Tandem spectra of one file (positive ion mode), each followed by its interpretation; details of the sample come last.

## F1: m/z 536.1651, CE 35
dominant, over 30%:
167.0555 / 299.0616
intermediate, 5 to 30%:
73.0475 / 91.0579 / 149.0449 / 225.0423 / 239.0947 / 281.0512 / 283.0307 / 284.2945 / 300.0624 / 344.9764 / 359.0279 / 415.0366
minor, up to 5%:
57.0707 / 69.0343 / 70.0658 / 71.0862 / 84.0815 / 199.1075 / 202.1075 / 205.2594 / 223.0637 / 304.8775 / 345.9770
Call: Unknown. RT = 3.3 min

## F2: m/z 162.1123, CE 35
dominant, over 30%:
162.1124 [C7H16NO3+ precursor]
intermediate, 5 to 30%:
60.0815 [C3H10N+ (loss of C4H6O3)] / 102.0917 [C5H12NO+ (loss of C2H4O2)] / 103.0394 [C4H7O3+ (loss of C3H9N)]
minor, up to 5%:
74.0607 [C3H8NO+ (loss of C4H8O2)] / 85.0290 [C4H5O2+ (loss of C3H11NO)] / 98.0604 [C5H8NO+ (loss of C2H8O2)] / 102.0554 [C4H8NO2+ (loss of C3H8O)] / 116.0707 [C5H10NO2+ (loss of C2H6O)] / 120.0658 [C4H10NO3+ (loss of C3H6)] / 144.0655
Call: The ion is C7H16NO3+. RT = 3.0 min

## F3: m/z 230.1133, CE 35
dominant, over 30%:
70.0658 [C4H8N+ (loss of C5H8N2O4)] / 230.1134 [C9H16N3O4+ precursor]
intermediate, 5 to 30%:
71.0692 / 72.0814 [C4H10N+ (loss of C5H6N2O4)] / 84.0449 [C4H6NO+ (loss of C5H10N2O3)] / 86.0970 [C5H12N+ (loss of C4H4N2O4)] / 116.0708 [C5H10NO2+ (loss of C4H6N2O2)] / 118.0865 [C5H12NO2+ (loss of C4H4N2O2)] / 181.0971 / 183.1129 / 184.0427 / 184.1080 [C8H14N3O2+ (loss of CH2O2)]
minor, up to 5%:
86.0604 / 90.0556 / 115.0868 / 126.0551 / 140.0705 / 159.0765 [C6H11N2O3+ (loss of C3H5NO)] / 182.1006 / 183.1492 / 184.1164 / 212.1029
Call: Ion C9H16N3O4+, likely [M+H]+ of C9H15N3O4; structure open. RT = 3.0 min

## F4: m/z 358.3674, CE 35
dominant, over 30%:
358.3676 [C22H48NO2+ precursor]
intermediate, 5 to 30%:
88.0762 [C4H10NO+] / 106.0866 [C4H12NO2+] / 340.3571 [C22H46NO+ (loss of H2O)]
minor, up to 5%:
57.0707 [C4H9+] / 70.0658 [C4H8N+] / 71.0862 [C5H11+] / 81.0705 / 85.1017 [C6H13+] / 86.0970 / 95.0861 / 102.0917 [C5H12NO+] / 116.0709 / 123.1171 / 132.1020 / 145.0494 / 202.1074 / 227.1025 / 314.3419 [C20H44NO+ (loss of C2H4O)] / 341.3040 / 341.3602
Call: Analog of Lauryldiethanolamine (CCCCCCCCCCCCN(CCO)CCO); mass difference +84.0939, +C6H12. Ion C22H48NO2+, neutral C22H47NO2. The formula is firmer than the structure. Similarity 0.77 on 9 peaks. RT = 2.9 min

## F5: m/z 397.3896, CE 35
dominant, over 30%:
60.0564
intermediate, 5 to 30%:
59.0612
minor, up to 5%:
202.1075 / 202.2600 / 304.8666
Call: Unknown. RT = 3.3 min

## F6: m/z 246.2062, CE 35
dominant, over 30%:
70.0658 [C4H8N+ (loss of C9H20O3)] / 146.1176 [C7H16NO2+ (loss of C6H12O)] / 246.2063 [C13H28NO3+ precursor]
intermediate, 5 to 30%:
72.0814 [C4H10N+ (loss of C9H18O3)] / 73.0291 [C3H5O2+ (loss of C10H23NO)] / 83.0610 / 84.0450 [C4H6NO+ (loss of C9H22O2)] / 84.0813 [C5H10N+ (loss of C8H18O3)] / 86.0970 [C5H12N+ (loss of C8H16O3)] / 88.0762 [C4H10NO+ (loss of C9H18O2)] / 102.0917 [C5H12NO+ (loss of C8H16O2)] / 106.0866 [C4H12NO2+ (loss of C9H16O)] / 120.0810 [C8H10N+ (loss of C5H18O3)] / 129.1024 / 143.1178 / 147.0764 / 154.0737 / 183.1130 / 228.1339 / 228.2321
minor, up to 5%:
62.0607 [C2H8NO+ (loss of C11H20O2)] / 98.0604 [C5H8NO+ (loss of C8H20O2)] / 118.0864 [C5H12NO2+ (loss of C8H16O)] / 121.0843 / 123.1170 [C9H15+ (loss of C4H13NO3)] / 130.0499 / 133.0608 / 229.1185
Call: The ion is C13H28NO3+. RT = 3.1 min

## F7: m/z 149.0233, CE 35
dominant, over 30%:
149.0234 [C8H5O3+ precursor]
intermediate, 5 to 30%:
121.0286 [C7H5O2+ (loss of CO)]
minor, up to 5%:
56.0502 / 59.9207 / 59.9262 / 65.0393 [C5H5+ (loss of C3O3)] / 69.0588 / 69.9289 / 70.0434 / 70.0791 / 93.0341 [C6H5O+ (loss of C2O2)] / 104.0531 / 121.0398 / 133.0319
Call: The ion is C8H5O3+. RT = 3.4 min

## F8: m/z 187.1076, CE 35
dominant, over 30%:
70.0658 [C4H8N+ (loss of C4H7NO3)] / 187.1075 [C8H15N2O3+ precursor]
intermediate, 5 to 30%:
84.0450 [C4H6NO+ (loss of C4H9NO2)] / 116.0708 [C5H10NO2+ (loss of C3H5NO)] / 126.0549 [C6H8NO2+ (loss of C2H7NO)] / 140.0707 [C7H10NO2+ (loss of CH5NO)]
minor, up to 5%:
71.0691 / 72.0814 / 83.0609 / 83.0861 / 88.0220 / 98.0605 / 128.0707 / 140.0531 / 141.1024 / 142.0867 / 142.1225 / 170.0634 / 170.0812
Call: Ion C8H15N2O3+, likely [M+H]+ of C8H14N2O3; structure open. Likely class: Carboxylic acids and derivatives. RT = 3.1 min.
Possible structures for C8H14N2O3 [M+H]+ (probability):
  Alanyl-proline, CC(N)C(=O)N1CCCC1C(=O)O: 0.38
  other: 0.62

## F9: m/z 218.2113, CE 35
dominant, over 30%:
218.2114 [C12H28NO2+ precursor]
intermediate, 5 to 30%:
72.0814 [C4H10N+ (loss of C8H18O2)] / 74.0607 [C3H8NO+ (loss of C9H20O)] / 86.0970 [C5H12N+ (loss of C7H16O2)] / 88.0762 [C4H10NO+ (loss of C8H18O)] / 106.0866 [C4H12NO2+ (loss of C8H16)] / 200.2008 [C12H26NO+ (loss of H2O)]
minor, up to 5%:
56.0503 [C3H6N+ (loss of C9H22O2)] / 57.0706 [C4H9+ (loss of C8H19NO2)] / 60.0451 [C2H6NO+ (loss of C10H22O)] / 70.0658 [C4H8N+ (loss of C8H20O2)] / 71.0691 / 71.0862 [C5H11+ (loss of C7H17NO2)] / 84.0449 / 84.0813 [C5H10N+ (loss of C7H18O2)] / 90.0554 [C3H8NO2+ (loss of C9H20)] / 101.0713 / 102.0553 / 102.0917 [C5H12NO+ (loss of C7H16O)] / 118.0865 [C5H12NO2+ (loss of C7H16)] / 120.0655 / 120.0809 / 127.0390 / 130.0500 / 132.1020 [C6H14NO2+ (loss of C6H14)] / 173.1284 / 174.1025 / 201.1231
Call: Ion C12H28NO2+, likely [M+H]+ of C12H27NO2; structure open. RT = 3.1 min.
Possible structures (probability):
  2-[2-hydroxyethyl(octyl)amino]ethanol, CCCCCCCCN(CCO)CCO as [M+H]+: 0.11
  Dodecanoic acid, CCCCCCCCCCCC(=O)O as [M+NH4]+: 0.05
  other: 0.84

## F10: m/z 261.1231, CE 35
dominant, over 30%:
70.0658 [C4H8N+ (loss of C10H9NO3)] / 86.0970 [C5H12N+ (loss of C9H5NO3)] / 136.0757 [C8H10NO+ (loss of C6H7NO2)] / 147.0765 [C5H11N2O3+ (loss of C9H6)] / 261.1234 [C14H17N2O3+ precursor]
intermediate, 5 to 30%:
84.0450 [C4H6NO+ (loss of C10H11NO2)] / 84.0814 [C5H10N+ (loss of C9H7NO3)] / 86.0607 [C4H8NO+ (loss of C10H9NO2)] / 98.0606 [C5H8NO+ (loss of C9H9NO2)] / 104.1074 / 107.0495 [C7H7O+ (loss of C7H10N2O2)] / 120.0810 [C8H10N+ (loss of C6H7NO3)] / 130.0500 [C5H8NO3+ (loss of C9H9N)] / 132.1018 / 143.1179 / 150.0585 / 154.0741 / 155.0816 [C7H11N2O2+ (loss of C7H6O)] / 167.0817 [C8H11N2O2+ (loss of C6H6O)] / 197.1281 / 200.2011 / 213.0871 / 233.1284 [C13H17N2O2+ (loss of CO)] / 242.1499 / 243.1342
minor, up to 5%:
147.0441 [C9H7O2+ (loss of C5H10N2O)] / 188.1069 [C12H14NO+ (loss of C2H3NO2)] / 245.0922 [C13H13N2O3+ (loss of CH4)]
Call: The ion is C14H17N2O3+. Likely class: Carboxylic acids and derivatives. RT = 3.0 min

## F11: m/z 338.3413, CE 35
dominant, over 30%:
57.0707 [C4H9+] / 69.0706 [C5H9+] / 71.0862 [C5H11+] / 81.0705 [C6H9+] / 83.0861 [C6H11+] / 95.0860 [C7H11+] / 97.1016 [C7H13+] / 109.1015 [C8H13+] / 111.1172 [C8H15+] / 114.0916 [C6H12NO+] / 121.1014 [C9H13+] / 135.1169 [C10H15+] / 149.1325 [C11H17+ (loss of C11H27NO)] / 303.3047 [C22H39+ (loss of H2O + NH3)] / 321.3150 [C22H41O+ (loss of NH3)] / 338.3414 [C22H44NO+ precursor]
intermediate, 5 to 30%:
55.0550 [C4H7+] / 67.0550 [C5H7+] / 85.1018 [C6H13+] / 97.0653 [C6H9O+] / 100.0761 [C5H10NO+] / 107.0859 [C8H11+] / 111.0808 [C7H11O+] / 123.1170 [C9H15+] / 125.0964 [C8H13O+] / 128.1071 [C7H14NO+] / 139.1117 [C9H15O+ (loss of C13H29N)] / 163.1481 [C12H19+ (loss of C10H25NO)]
Call: The ion is C22H44NO+. Likely class: Fatty Acyls. May be an in-source fragment. RT = 3.4 min

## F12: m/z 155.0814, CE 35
dominant, over 30%:
155.0815 [C7H11N2O2+ precursor]
intermediate, 5 to 30%:
70.0658 [C4H8N+ (loss of C3H3NO2)] / 127.0867 [C6H11N2O+ (loss of CO)]
minor, up to 5%:
67.0549 [C5H7+ (loss of C2H4N2O2)] / 82.0657 [C5H8N+ (loss of C2H3NO2)] / 95.0608 [C5H7N2+ (loss of C2H4O2)] / 98.0605 [C5H8NO+ (loss of C2H3NO)] / 99.0921 [C5H11N2+ (loss of C2O2)] / 110.0604 [C6H8NO+ (loss of CH3NO)] / 110.0716 / 137.0711 [C7H9N2O+ (loss of H2O)]
Call: The ion is C7H11N2O2+. Likely class: Carboxylic acids and derivatives. RT = 3.1 min

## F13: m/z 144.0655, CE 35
dominant, over 30%:
84.0813 / 98.0605 [C5H8NO+ (loss of CH2O2)] / 102.0553 [C4H8NO2+ (loss of C2H2O)]
intermediate, 5 to 30%:
58.0658 [C3H8N+ (loss of C3H2O3)] / 70.0657 [C4H8N+ (loss of C2H2O3)] / 72.8782 / 72.9502 / 74.0607 [C3H8NO+ (loss of C3H2O2)] / 84.0450 [C4H6NO+ (loss of C2H4O2)] / 89.1158 / 98.0967 / 144.0654 [C6H10NO3+ precursor]
minor, up to 5%:
57.9407
Call: The ion is C6H10NO3+. RT = 3.1 min

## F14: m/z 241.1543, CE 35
dominant, over 30%:
125.1075 [C7H13N2+ (loss of C5H8O3)] / 171.1128 [C8H15N2O2+ (loss of C4H6O)] / 241.1544 [C12H21N2O3+ precursor]
intermediate, 5 to 30%:
59.8898 / 69.0706 [C5H9+ (loss of C7H12N2O3)] / 81.0705 [C6H9+ (loss of C6H12N2O3)] / 84.0449 [C4H6NO+ (loss of C8H15NO2)] / 95.0859 [C7H11+ (loss of C5H10N2O3)] / 126.0913 [C7H12NO+ (loss of C5H9NO2)] / 196.1078 / 197.1284 [C10H17N2O2+ (loss of C2H4O)] / 225.1230 [C11H17N2O3+ (loss of CH4)]
minor, up to 5%:
70.0656 [C4H8N+ (loss of C8H13NO3)] / 82.8849 / 86.0970 [C5H12N+ (loss of C7H9NO3)] / 91.8948 / 120.0625 / 123.1168 [C9H15+ (loss of C3H6N2O3)] / 155.1755 / 164.9855
Call: The ion is C12H21N2O3+. Likely class: Carboxylic acids and derivatives. RT = 3.4 min

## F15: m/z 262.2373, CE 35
dominant, over 30%:
200.2009 [C12H26NO+ (loss of C2H6O2)] / 262.2377 [C14H32NO3+ precursor]
intermediate, 5 to 30%:
70.0658 [C4H8N+ (loss of C10H24O3)] / 88.0762 [C4H10NO+ (loss of C10H22O2)] / 116.0708 [C5H10NO2+ (loss of C9H22O)] / 120.0811 / 136.0757 / 137.0791 / 175.0867 / 203.0817 / 244.2270 [C14H30NO2+ (loss of H2O)] / 245.0920
minor, up to 5%:
72.0813 / 84.0814 / 86.0968 [C5H12N+ (loss of C9H20O3)] / 91.0547 / 98.0603 / 102.0916 [C5H12NO+ (loss of C9H20O2)] / 107.0493 / 121.1011 / 123.1169 [C9H15+ (loss of C5H17NO3)] / 130.0650 / 144.0810 / 152.0528 / 201.2042 / 202.1073 / 216.1231 / 234.1324
Call: The ion is C14H32NO3+. Likely class: Organonitrogen compounds. RT = 3.2 min

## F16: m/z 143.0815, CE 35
dominant, over 30%:
84.0813 [C5H10N+ (loss of CHNO2)] / 97.0765 [C5H9N2+ (loss of CH2O2)] / 98.0605 [C5H8NO+ (loss of CH3NO)] / 143.0816 [C6H11N2O2+ precursor]
intermediate, 5 to 30%:
62.9292 / 102.0554 [C4H8NO2+ (loss of C2H3N)] / 114.9682 / 134.0420
Call: The ion is C6H11N2O2+. RT = 3.2 min

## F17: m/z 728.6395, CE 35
dominant, over 30%:
86.0970 [C5H12N+] / 132.1020 [C6H14NO2+]
minor, up to 5%:
70.0659 / 104.0711 / 133.1055
Call: Formula only (level 4): C43H85NO7, [M+H]+. RT = 2.8 min

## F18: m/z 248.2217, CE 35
dominant, over 30%:
106.0866 [C4H12NO2+ (loss of C9H18O)]
intermediate, 5 to 30%:
57.0707 [C4H9+ (loss of C9H21NO3)] / 88.0762 [C4H10NO+ (loss of C9H20O2)] / 248.2221 [C13H30NO3+ precursor]
minor, up to 5%:
69.0706 / 70.0658 [C4H8N+ (loss of C9H22O3)]
Call: The ion is C13H30NO3+. RT = 3.1 min

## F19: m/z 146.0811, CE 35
dominant, over 30%:
86.0607 [C4H8NO+ (loss of C2H4O2)] / 87.0446 [C4H7O2+ (loss of C2H5NO)] / 100.0761 [C5H10NO+ (loss of CH2O2)]
intermediate, 5 to 30%:
60.0815 [C3H10N+ (loss of C3H2O3)] / 70.0495 / 70.0660 [C4H8N+ (loss of C2H4O3)] / 70.0790 / 102.0554 [C4H8NO2+ (loss of C2H4O)] / 118.0652 / 146.0813 [C6H12NO3+ precursor]
Call: Ion C6H12NO3+, likely [M+H]+ of C6H11NO3; structure open. RT = 3.3 min

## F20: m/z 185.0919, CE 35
dominant, over 30%:
70.0658 [C4H8N+ (loss of C4H5NO3)] / 185.0921 [C8H13N2O3+ precursor]
intermediate, 5 to 30%:
60.0451 [C2H6NO+ (loss of C6H7NO2)] / 72.0814 [C4H10N+ (loss of C4H3NO3)] / 84.0814 [C5H10N+ (loss of C3H3NO3)] / 86.0605 [C4H8NO+ (loss of C4H5NO2)] / 86.0970 [C5H12N+ (loss of C3HNO3)] / 102.0917 [C5H12NO+ (loss of C3HNO2)] / 107.0607 [C6H7N2+ (loss of C2H6O3)] / 108.0812 [C7H10N+ (loss of CH3NO3)] / 110.0716 / 121.0762 [C7H9N2+ (loss of CH2O2 + H2O)] / 125.0710 [C6H9N2O+ (loss of C2H4O2)] / 125.1075 / 126.0552 [C6H8NO2+ (loss of C2H5NO)] / 137.0707 [C7H9N2O+ (loss of CH4O2)] / 139.0866 [C7H11N2O+ (loss of CH2O2)] / 140.0165 / 140.0706 [C7H10NO2+ (loss of CH3NO)] / 140.1069 / 141.0659 [C6H9N2O2+ (loss of C2H4O)] / 149.0711 [C8H9N2O+ (loss of 2 H2O)] / 156.0770 / 157.0972 [C7H13N2O2+ (loss of CO)] / 166.0974 / 167.0818 [C8H11N2O2+ (loss of H2O)] / 168.1018
minor, up to 5%:
111.0555 [C5H7N2O+ (loss of C3H6O2)]
Call: The ion is C8H13N2O3+. RT = 2.8 min

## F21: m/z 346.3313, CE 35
dominant, over 30%:
284.2947 [C18H38NO+ (loss of C2H6O2)] / 346.3314 [C20H44NO3+ precursor]
intermediate, 5 to 30%:
88.0762 [C4H10NO+] / 102.0917 [C5H12NO+] / 123.1171 [C9H15+] / 202.1074
minor, up to 5%:
57.0707 / 70.0658 [C4H8N+] / 72.0815 / 81.0704 [C6H9+] / 84.0813 [C5H10N+] / 86.0971 [C5H12N+] / 143.0941 / 145.0497 / 184.1333 / 216.1231 / 240.2683 / 245.1495 / 246.1337 / 285.2978 / 328.3211 [C20H42NO2+ (loss of H2O)]
Call: The ion is C20H44NO3+. RT = 2.8 min.
Possible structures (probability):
  2-[2-(2-hydroxyethoxy)ethyl-tetradecylamino]ethanol, CCCCCCCCCCCCCCN(CCO)CCOCCO as [M+H]+: 0.25
  Glycol stearate, CCCCCCCCCCCCCCCCCC(=O)OCCO as [M+NH4]+: 0.03
  other: 0.72

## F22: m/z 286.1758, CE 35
dominant, over 30%:
70.0658 [C4H8N+] / 72.0814 [C4H10N+] / 116.0709 [C5H10NO2+ (loss of C8H14N2O2)] / 127.0868 [C6H11N2O+ (loss of C7H13NO3)] / 155.0816 [C7H11N2O2+ (loss of C6H13NO2)]
intermediate, 5 to 30%:
57.0706 [C4H9+] / 84.0813 [C5H10N+] / 86.0970 [C5H12N+] / 88.0762 [C4H10NO+ (loss of C9H14N2O3)] / 102.0917 [C5H12NO+ (loss of C8H12N2O3)] / 103.0951 / 110.0715 [C5H8N3+ (loss of C8H16O4)] / 112.0759 [C6H10NO+ (loss of C7H14N2O3)] / 116.1073 [C6H14NO+ (loss of C7H10N2O3)] / 123.1171 [C9H15+ (loss of C4H9N3O4)] / 130.0651 [C9H8N+ (loss of C4H16N2O4)] / 141.1021 [C7H13N2O+ (loss of C6H11NO3)] / 143.1179 [C7H15N2O+ (loss of C6H9NO3)] / 155.0454 [C6H7N2O3+ (loss of C7H17NO)] / 183.1127 [C9H15N2O2+ (loss of C4H9NO2)] / 183.1492 [C10H19N2O+ (loss of C3H5NO3)] / 187.1081 [C8H15N2O3+ (loss of C5H9NO)] / 211.1075 [C10H15N2O3+ (loss of C3H9NO)] / 229.1547 [C11H21N2O3+ (loss of C2H3NO)] / 256.2637 / 268.2629 / 286.1760 [C13H24N3O4+ precursor]
minor, up to 5%:
60.0563
Call: Ion C13H24N3O4+, likely [M+H]+ of C13H23N3O4; structure open. RT = 3.0 min

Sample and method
Source: Bacteroides fragilis
Instrument: Thermo Q-Exactive HF
Preparation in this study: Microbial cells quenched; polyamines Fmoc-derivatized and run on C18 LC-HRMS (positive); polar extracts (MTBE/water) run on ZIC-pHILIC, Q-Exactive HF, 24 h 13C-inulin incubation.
Sample metadata: time: 24 h; material: microbial cells; treatment: 13C-labelled inulin tracer; method: HILIC-HRMS; strain: ATCC 25285
Title: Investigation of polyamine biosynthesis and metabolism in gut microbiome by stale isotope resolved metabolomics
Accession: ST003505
